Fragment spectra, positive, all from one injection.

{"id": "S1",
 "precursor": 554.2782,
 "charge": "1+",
 "peaks": [[148.0070, 100, "C4H6NO3S+"], [429.2623, 20], [482.2267, 20], [500.2412, 18], [411.2513, 17], [393.2439, 15], [518.2466, 15], [447.2764, 11], [536.2629, 9, "C26H43NNaO7S+"], [394.2448, 8, "C18H36NO8+"], [430.2669, 8], [375.2264, 8], [357.2152, 8], [483.2286, 7], [409.2325, 7], [335.2333, 7], [536.2165, 6], [534.2601, 6], [501.2334, 6], [519.2573, 5], [552.2081, 5], [516.2173, 5], [145.1045, 4, "C8H17S+"], [149.9991, 4, "C5H5NNaOS+"], [427.2488, 4], [537.2769, 4]]}
Call: Likely formula C26H45NO8S ([M+Na]+, ion C26H45NNaO8S+). Likely class: Steroids and steroid derivatives. tR 3.6 min.
Candidates for C26H45NO8S [M+Na]+, with the chance of each: CC(CCC(=O)NCCS(=O)(=O)O)C1CCC2C3C(O)C(O)C4CC(O)CCC4(C)C3CC(O)C12C (in silico): 0.08; CC(CCC(=O)NCCS(=O)(=O)O)C1CCC2C3C(O)CC4C(O)C(O)CCC4(C)C3CC(O)C12C: 0.04; none of these: 0.88

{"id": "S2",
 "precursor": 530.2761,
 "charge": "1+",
 "peaks": [[333.2216, 100], [351.2301, 82, "C24H31O2+"], [208.0643, 73, "C7H14NO4S+"], [494.2569, 49, "C26H40NO6S+"], [369.2414, 44, "C24H33O3+"], [458.2368, 38, "C26H36NO4S+"], [476.2462, 34, "C26H38NO5S+"], [126.0242, 33], [334.2232, 24], [291.1762, 21], [416.1891, 18, "C23H30NO4S+"], [352.2339, 18], [315.2090, 18, "C24H27+"], [225.1277, 17, "C16H17O+"], [209.1362, 17, "C13H21S+"], [495.2589, 15], [323.2378, 13], [291.2144, 12], [223.1491, 12, "C17H19+"], [243.1442, 12], [335.2304, 11], [241.1303, 11], [305.2237, 11, "C23H29+"], [370.2450, 10], [227.1440, 10, "C16H19O+"], [211.1508, 9, "C13H23S+"], [350.1384, 9], [251.1459, 9, "C15H23OS+"], [183.1185, 9, "C11H19S+"], [249.1665, 9, "C16H25S+"], [477.2495, 7], [353.2448, 7, "C24H33O2+"], [237.1632, 7, "C18H21+"], [197.1324, 7, "C15H17+"], [223.1124, 7, "C16H15O+"], [253.1612, 7, "C15H25OS+"]]}
Call: Likely formula C26H43NO8S ([M+H]+, ion C26H44NO8S+). Likely class: Steroids and steroid derivatives. tR 3.7 min.
Candidates for C26H43NO8S [M+H]+, with the chance of each: CC(C=CC(=O)NCCS(=O)(=O)O)C1CCC2C3C(O)C(O)C4CC(O)CCC4(C)C3CC(O)C12C: 0.10; none of these: 0.90

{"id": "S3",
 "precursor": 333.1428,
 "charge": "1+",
 "peaks": [[241.0971, 100, "C14H13N2O2+"], [226.0732, 40], [283.1071, 33, "C16H15N2O3+"], [255.1142, 28, "C15H15N2O2+"], [240.0902, 20], [242.1001, 19], [213.1047, 19], [229.0990, 16], [227.1212, 14], [227.0800, 11, "C13H11N2O2+"], [212.0976, 9], [284.1096, 8], [225.0693, 6], [256.1124, 5], [198.0853, 5], [209.1085, 4, "C14H13N2+"]]}
Call: Likely formula C17H20N2O5 ([M+H]+, ion C17H21N2O5+). tR 3.7 min.

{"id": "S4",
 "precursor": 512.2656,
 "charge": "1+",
 "peaks": [[351.2309, 100, "C24H31O2+"], [369.2415, 49, "C24H33O3+"], [269.1535, 44], [323.2357, 40, "C23H31O+"], [305.2263, 40, "C23H29+"], [387.2513, 38, "C24H35O4+"], [341.2462, 31, "C23H33O2+"], [352.2339, 24], [211.1480, 19, "C16H19+"], [295.1674, 16], [359.2555, 16], [223.1502, 15, "C14H23S+"], [333.2190, 15, "C24H29O+"], [512.2645, 15, "C26H42NO7S+ (precursor)"], [225.1631, 13], [370.2445, 12], [126.0252, 12], [197.1331, 11, "C15H17+"], [494.2596, 11, "C26H40NO6S+"], [283.1678, 11], [243.1382, 10, "C16H19O2+"], [306.2299, 10], [342.2490, 10], [388.2564, 10], [213.1645, 10, "C16H21+"], [353.2397, 10], [235.1476, 10, "C18H19+"], [324.2417, 9], [270.1576, 9], [229.1590, 7, "C16H21O+"], [209.1319, 7, "C16H17+"], [208.0659, 7], [309.1813, 7], [335.2368, 6], [307.2398, 6], [237.1634, 6, "C18H21+"]]}
Call: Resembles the [M+H]+ spectrum of a known compound (CC(CCC(=O)NCCS(=O)(=O)O)C1CCC2C3C(=O)CC4CC(=O)CCC4(C)C3CC(=O)C12C, m/z 510.2520); the precursor differs by +H2. So [M+H]+ of C26H41NO7S. The link is tentative. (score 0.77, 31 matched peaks). tR 3.9 min.

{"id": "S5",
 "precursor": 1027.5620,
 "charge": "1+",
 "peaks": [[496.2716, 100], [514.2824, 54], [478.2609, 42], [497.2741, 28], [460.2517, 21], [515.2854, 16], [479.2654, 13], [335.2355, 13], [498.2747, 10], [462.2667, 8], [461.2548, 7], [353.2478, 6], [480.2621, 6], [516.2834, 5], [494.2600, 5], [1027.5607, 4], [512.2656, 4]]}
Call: Ion formula C52H87N2O14S2+; adduct and structure open. tR 4.0 min.

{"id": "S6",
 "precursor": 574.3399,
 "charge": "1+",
 "peaks": [[502.2968, 100, "C29H44NO4S+"], [377.2802, 62, "C27H37O+"], [503.2990, 47], [251.1818, 40, "C16H27S+"], [520.3024, 36], [126.0265, 32], [250.1126, 29], [353.2415, 28], [253.1921, 26], [208.0665, 24], [335.2398, 24], [145.1057, 22], [159.1171, 20, "C12H15+"], [478.2698, 20], [211.1494, 19, "C16H19+"], [395.2878, 19], [269.1888, 18, "C19H25O+"], [496.2762, 18], [183.1208, 17, "C11H19S+"], [225.1641, 17, "C17H21+"], [460.2555, 17], [173.1337, 17], [239.1806, 17], [213.1654, 15, "C13H25S+"], [171.1196, 14, "C10H19S+"], [349.2928, 14], [250.0797, 14], [319.2415, 13], [197.1379, 13], [295.2065, 13], [420.2291, 13], [279.2162, 12, "C14H31O5+"], [354.2550, 12], [255.1765, 12, "C15H27OS+"], [199.1494, 12, "C15H19+"], [157.1046, 11, "C9H17S+"]]}
Call: Likely formula C29H51NO8S ([M+H]+, ion C29H52NO8S+). tR 4.1 min.

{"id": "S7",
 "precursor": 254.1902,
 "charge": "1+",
 "peaks": [[254.1901, 100, "C18H24N+ (precursor)"], [224.1446, 77, "C16H18N+"], [225.1519, 22], [210.1277, 4, "C15H16N+"]]}
Call: Ion formula C18H24N+; adduct and structure open. tR 4.3 min.

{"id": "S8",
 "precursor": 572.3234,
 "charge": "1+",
 "peaks": [[500.2830, 100, "C29H42NO4S+"], [518.2927, 79, "C29H44NO5S+"], [251.1789, 78, "C19H23+"], [319.2427, 69, "C21H35S+"], [236.0597, 52, "C8H14NO5S+"], [126.0258, 51], [501.2838, 36], [337.2504, 34], [393.2760, 32, "C27H37O2+"], [519.2944, 30], [253.1954, 30, "C19H25+"], [375.2684, 28], [159.1191, 23, "C9H19S+"], [536.3024, 23, "C29H46NO6S+"], [213.1654, 22, "C13H25S+"], [520.3054, 21], [209.1340, 20, "C13H21S+"], [295.2435, 19], [227.1809, 18], [199.1423, 17], [502.2858, 17], [347.2706, 17, "C26H35+"], [211.1499, 16, "C13H23S+"], [252.1842, 15], [239.1830, 14, "C15H27S+"], [264.0917, 14, "C10H18NO5S+"], [169.1038, 14, "C10H17S+"], [185.1344, 13, "C11H21S+"], [320.2387, 13, "C20H34NS+"], [395.2947, 12], [376.2745, 12], [394.2819, 11], [147.1217, 11], [267.1722, 11, "C19H23O+"], [269.1962, 11], [227.1445, 11]]}
Call: Ion formula C29H50NO8S+; adduct and structure open. Likely class: Steroids and steroid derivatives. tR 4.5 min.

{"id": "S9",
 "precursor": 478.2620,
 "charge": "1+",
 "peaks": [[353.2457, 100, "C24H33O2+"], [335.2380, 69], [217.1605, 62, "C12H25OS+"], [126.0255, 54], [208.0649, 45, "C7H14NO4S+"], [478.2617, 44, "C26H40NO5S+ (precursor)"], [175.1146, 41, "C9H19OS+"], [199.1499, 39, "C12H23S+"], [177.1296, 36, "C9H21OS+"], [354.2523, 27], [161.0980, 26, "C8H17OS+"], [175.1498, 24, "C10H23S+"], [159.1210, 24, "C9H19S+"], [342.1732, 23, "C17H28NO4S+"], [211.1500, 18, "C13H23S+"], [157.1039, 17, "C9H17S+"], [229.1589, 17, "C16H21O+"], [185.1349, 17, "C11H21S+"], [145.1034, 17, "C8H17S+"], [215.1472, 16, "C12H23OS+"], [336.2401, 16], [227.1448, 16, "C13H23OS+"], [147.1181, 16], [337.2538, 16], [460.2449, 15], [197.1373, 15], [163.1165, 15], [189.1305, 15, "C10H21OS+"], [171.1180, 14], [209.1309, 14, "C16H17+"], [133.1020, 14, "C10H13+"], [147.0831, 14, "C7H15OS+"], [257.1894, 13, "C18H25O+"], [173.1002, 13, "C9H17OS+"], [149.1365, 13], [317.2255, 13, "C24H29+"]]}
Call: Likely formula C26H39NO5S ([M+H]+, ion C26H40NO5S+). tR 4.8 min.
Candidates, with the chance of each: CC(CCC(=O)NCCS(=O)(=O)O)C1CCC2C3C=CC4=CC(=O)CCC4(C)C3CCC12C as [M+H]+ (in silico): 0.17; CC(CCC(=O)NCCS(=O)(=O)O)C1CCC2C3C(O)CC4=CC(=O)CCC4(C)C3CCC12C as [M+H-H2O]+: 0.06; none of these: 0.77

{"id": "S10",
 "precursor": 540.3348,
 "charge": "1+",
 "peaks": [[504.3136, 100, "C29H46NO4S+"], [379.2982, 68, "C27H39O+"], [126.0255, 45], [159.1186, 43], [145.1028, 43], [250.1130, 41], [253.1948, 38, "C19H25+"], [199.1477, 33, "C15H19+"], [213.1657, 29, "C13H25S+"], [227.1808, 29], [255.2112, 27, "C19H27+"], [505.3181, 27], [241.1962, 27], [173.1364, 23, "C10H21S+"], [147.1194, 18, "C8H19S+"], [380.2983, 18], [143.0882, 17, "C8H15S+"], [269.1867, 17], [133.1039, 16, "C7H17S+"], [185.1321, 16, "C14H17+"], [107.0906, 15], [187.1498, 15, "C11H23S+"], [161.1354, 15, "C9H21S+"], [506.3132, 14], [119.0884, 13, "C6H15S+"], [538.2485, 13], [171.1182, 12], [211.1500, 11, "C13H23S+"], [201.1676, 11, "C12H25S+"], [175.1514, 11, "C10H23S+"], [225.1661, 11, "C14H25S+"], [197.1357, 11, "C12H21S+"], [157.1019, 10, "C12H13+"], [97.1088, 10], [361.2929, 9], [351.2986, 9]]}
Call: Ion formula C29H50NO6S+; adduct and structure open. Likely class: Steroids and steroid derivatives. tR 4.9 min.

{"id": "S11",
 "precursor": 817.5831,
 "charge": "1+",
 "peaks": [[355.2624, 100, "C24H35O2+"], [373.2717, 58, "C24H37O3+"], [356.2658, 22], [374.2778, 14], [337.2503, 10, "C24H33O+"], [357.2696, 4]]}
Call: Ion formula C48H81O10+; adduct and structure open. tR 4.9 min.
Candidates for C24H40O5 [2M+H]+, with the chance of each: cholic acid, CC(CCC(=O)O)C1CCC2C3C(O)CC4CC(O)CCC4(C)C3CC(O)C12C: 0.30; none of these: 0.70

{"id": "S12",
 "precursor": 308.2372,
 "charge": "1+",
 "peaks": [[308.2362, 100, "C22H30N+ (precursor)"], [264.1758, 21, "C19H22N+"], [250.1593, 11, "C18H20N+"], [236.1439, 7, "C17H18N+"], [265.1754, 3], [278.1898, 3, "C20H24N+"], [188.1477, 2], [237.1472, 1], [251.1618, 1], [160.1148, 1], [174.1316, 1]]}
Call: Ion formula C22H30N+; adduct and structure open. tR 5.0 min.

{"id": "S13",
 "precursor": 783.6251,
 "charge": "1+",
 "peaks": [[356.2924, 100, "C24H38NO+"], [357.2985, 26], [339.2686, 21, "C24H35O+"], [374.3041, 12, "C24H40NO2+"], [321.2596, 9, "C24H33+"], [340.2692, 6], [175.1491, 5, "C13H19+"], [201.1639, 4, "C15H21+"]]}
Call: Ion formula C48H83N2O6+; adduct and structure open. tR 5.1 min.
Candidates for C24H41NO3 [2M+H]+, with the chance of each: CC(CCC(N)=O)C1CCC2C3CC(O)C4CC(O)CCC4(C)C3CCC12C (in silico): 0.17; CC(CCC(N)=O)C1CCC2C3C(O)CC4CC(O)CCC4(C)C3CCC12C: 0.14; none of these: 0.69

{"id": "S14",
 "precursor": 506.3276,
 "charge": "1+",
 "peaks": [[201.1661, 100, "C12H25S+"], [215.1813, 71, "C13H27S+"], [161.1344, 55, "C9H21S+"], [175.1502, 43, "C10H23S+"], [250.1121, 42, "C10H20NO4S+"], [381.3151, 41], [133.1042, 39, "C7H17S+"], [189.1656, 39, "C11H25S+"], [135.1200, 38], [506.3305, 36, "C29H48NO4S+ (precursor)"], [148.0072, 35, "C4H6NO3S+"], [149.1383, 33], [159.1178, 33, "C12H15+"], [147.1211, 31, "C8H19S+"], [187.1519, 31, "C11H23S+"], [173.1315, 30, "C13H17+"], [121.1047, 29], [126.0242, 28], [203.1800, 24, "C15H23+"], [163.1508, 23], [356.1880, 21, "C18H30NO4S+"], [185.1319, 20, "C14H17+"], [255.2131, 20, "C16H31S+"], [248.0931, 19], [199.1491, 19, "C15H19+"], [382.3220, 18], [243.2054, 17], [202.1698, 16], [488.2764, 16], [105.0726, 16, "C5H13S+"], [119.0899, 15, "C6H15S+"], [205.1592, 14, "C14H21O+"], [217.1648, 14], [229.1973, 14, "C14H29S+"], [283.2406, 14, "C21H31+"], [201.1221, 13]]}
Call: Ion formula C29H48NO4S+; adduct and structure open. Likely class: Steroids and steroid derivatives. tR 5.3 min.

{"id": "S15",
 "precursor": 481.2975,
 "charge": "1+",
 "peaks": [[365.3197, 100], [383.3286, 61, "C27H43O+"], [147.1196, 36, "C8H19S+"], [213.1655, 31, "C13H25S+"], [253.1961, 30], [255.2111, 30, "C19H27+"], [173.1349, 29, "C10H21S+"], [145.1036, 29, "C8H17S+"], [215.1824, 26, "C13H27S+"], [366.3232, 25], [257.2278, 25], [201.1650, 25, "C15H21+"], [159.1200, 24, "C9H19S+"], [227.1782, 23, "C17H23+"], [463.2797, 22], [187.1506, 22, "C11H23S+"], [199.1474, 21, "C15H19+"], [161.1351, 21, "C9H21S+"], [281.2252, 19, "C21H29+"], [107.0896, 19], [271.2440, 18, "C17H35S+"], [271.2063, 17], [133.1036, 16, "C7H17S+"], [109.1049, 14], [135.1196, 14], [229.1965, 13], [119.0901, 13], [231.1765, 13], [283.2385, 13], [171.1210, 12, "C10H19S+"], [384.3302, 12], [254.2023, 12], [355.1884, 11], [95.0883, 11], [163.1463, 11], [121.1046, 11]]}
Call: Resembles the [M+H-2H2O]+ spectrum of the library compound (CC(CCCC(C)(O)COS(=O)(=O)O)C1CCC2C3C(O)CC4CC(O)CCC4(C)C3CC(O)C12C, m/z 497.2931); the precursor differs by -O. That gives C27H45O5S+. The scaffold is a hypothesis. tR 5.4 min.

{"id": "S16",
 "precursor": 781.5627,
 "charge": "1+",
 "peaks": [[355.2622, 100, "C24H35O2+"], [356.2671, 26], [337.2520, 11, "C24H33O+"], [373.2726, 11, "C24H37O3+"], [255.2101, 10, "C19H27+"], [389.2671, 7, "C24H37O4+"], [213.1621, 7, "C16H21+"], [338.2559, 5]]}
Call: Ion formula C48H77O8+; adduct and structure open. tR 5.4 min.
Candidates for C24H38O4 [2M+H]+, with the chance of each: Apocholic acid, CC(CCC(=O)O)C1CCC2=C3CCC4CC(O)CCC4(C)C3CC(O)C21C: 0.30; 7alpha,12alpha-Dihydroxy-5beta-chol-3-en-24-oic Acid, CC(CCC(=O)O)C1CCC2C3C(O)CC4C=CCCC4(C)C3CC(O)C12C: 0.04; none of these: 0.66

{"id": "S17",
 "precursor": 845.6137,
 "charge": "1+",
 "peaks": [[369.2774, 100, "C25H37O2+"], [370.2812, 26], [387.2870, 25, "C25H39O3+"], [337.2509, 21, "C24H33O+"], [115.0789, 11], [388.2906, 7], [338.2559, 5], [371.2840, 4]]}
Call: Ion formula C50H85O10+; adduct and structure open. tR 5.5 min.
Candidates for C25H42O5 [2M+H]+, with the chance of each: Cholic Acid, Methyl Ester, COC(=O)CCC(C)C1CCC2C3C(O)CC4CC(O)CCC4(C)C3CC(O)C12C: 0.30; COC(=O)CCC(C)C1CC(O)C2C3C(O)CC4CC(O)CCC4(C)C3CCC12C: 0.04; COC(=O)CCC(C)C1CCC2C3CCC4(O)CC(O)CCC4(C)C3CC(O)C12C: 0.03; none of these: 0.63

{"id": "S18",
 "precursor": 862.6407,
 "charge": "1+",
 "peaks": [[445.2933, 100, "C27H41O5+"], [387.2911, 49], [443.2800, 46, "C27H39O5+"], [369.2784, 40, "C25H37O2+"], [388.2898, 20], [437.1953, 11, "C26H29O6+"], [444.2831, 8], [463.3056, 8, "C27H43O6+"], [370.2844, 7], [446.3045, 7, "C30H40NO2+"], [405.3040, 6], [438.1886, 6, "C25H28NO6+"], [337.2386, 5, "C20H33O4+"], [446.2785, 5], [385.2734, 5, "C25H37O3+"], [459.1730, 5], [440.3084, 4]]}
Call: Ion formula C50H88NO10+; adduct and structure open. This ion alone may not settle the call. tR 5.6 min.

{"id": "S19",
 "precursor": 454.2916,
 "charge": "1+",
 "peaks": [[313.2710, 100, "C19H37O3+"], [314.2792, 32], [282.2780, 18, "C18H36NO+"], [155.0141, 9], [184.0775, 5], [239.2368, 5, "C16H31O+"], [98.9901, 4], [283.2744, 4]]}
Call: Ion formula C21H45NO7P+; adduct and structure open. tR 5.8 min.

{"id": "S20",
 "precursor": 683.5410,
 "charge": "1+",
 "peaks": [[353.2643, 100, "C19H38NaO4+"], [184.0771, 17], [354.2693, 16], [681.4451, 14], [357.2295, 7, "C19H33O6+"], [365.2655, 7], [354.2153, 6], [311.1401, 5], [622.0438, 5], [355.2768, 4]]}
Call: Ion formula C38H76NaO8+; adduct and structure open. tR 7.1 min.

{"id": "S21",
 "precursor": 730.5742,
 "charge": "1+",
 "peaks": [[184.0742, 100], [339.2873, 32, "C21H39O3+"], [392.2831, 12], [340.2748, 8], [307.2851, 7], [590.5587, 6, "C35H77NO3P+"], [320.8624, 4], [589.4085, 4], [278.1799, 4], [337.2717, 4, "C21H37O3+"], [135.0059, 4]]}
Call: Ion formula C41H81NO7P+; adduct and structure open. Likely class: Glycerophospholipids. tR 8.8 min.

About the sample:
Source given for the study: animalia
Mass spectrometer: maXis
Preparation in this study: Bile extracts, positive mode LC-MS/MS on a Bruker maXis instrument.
Material: bile
Method: positive mode LC-MS/MS, maXis
Project: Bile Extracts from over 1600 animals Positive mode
Keywords: Bile Acids, Animals, Bile Salts
